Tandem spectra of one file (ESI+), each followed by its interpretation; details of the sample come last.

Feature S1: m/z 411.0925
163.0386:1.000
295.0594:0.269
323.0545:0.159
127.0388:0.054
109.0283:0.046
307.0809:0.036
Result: The ion is C18H19O11+. Estimated probability 0.99. Elutes at 331 s.
Fragment ions: 295.0594: C17H11O5+ | 163.0386: C9H7O3+ | 127.0388: C6H7O3+ | 109.0283: C6H5O2+

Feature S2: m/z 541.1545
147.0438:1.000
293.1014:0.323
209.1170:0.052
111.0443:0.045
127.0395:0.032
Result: Best ion formula, uncertain: C24H29O14+. Estimated probability 0.87. Elutes at 307 s.
Fragment ions: 293.1014: C15H17O6+ | 209.1170: C12H17O3+ | 147.0438: C9H7O2+ | 111.0443: C6H7O2+

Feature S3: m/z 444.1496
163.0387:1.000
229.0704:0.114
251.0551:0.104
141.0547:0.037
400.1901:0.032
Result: The ion is C19H26NO11+. Estimated probability 0.96. Elutes at 312 s.
Fragment ions: 251.0551: C12H11O6+ | 229.0704: C10H13O6+ | 163.0387: C9H7O3+

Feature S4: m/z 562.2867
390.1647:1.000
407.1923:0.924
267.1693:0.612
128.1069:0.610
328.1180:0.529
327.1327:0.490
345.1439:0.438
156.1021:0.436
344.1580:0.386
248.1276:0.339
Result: Ion C27H40N5O8+, likely [M+H]+ of C27H39N5O8; structure open. Class: Carboxylic acids and derivatives. Estimated probability 0.98. Elutes at 335 s.
Fragment ions: 407.1923: C19H27N4O6+ | 390.1647: C19H24N3O6+ | 345.1439: C18H21N2O5+ | 344.1580: C15H24N2O7+• | 328.1180: C18H18NO5+ | 327.1327: C18H19N2O4+ | 267.1693: C14H23N2O3+ | 248.1276: C14H18NO3+ | 156.1021: C8H14NO2+ | 128.1069: C7H14NO+

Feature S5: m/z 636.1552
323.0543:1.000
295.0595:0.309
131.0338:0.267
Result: The ion is best explained as C28H30NO16+. Elutes at 332 s.
Fragment ions: 323.0543: C18H11O6+ | 295.0595: C17H11O5+ | 131.0338: C5H7O4+

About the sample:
Sample origin: Rhaphiolepis umbellata
Instrument: Orbitrap Fusion
Sample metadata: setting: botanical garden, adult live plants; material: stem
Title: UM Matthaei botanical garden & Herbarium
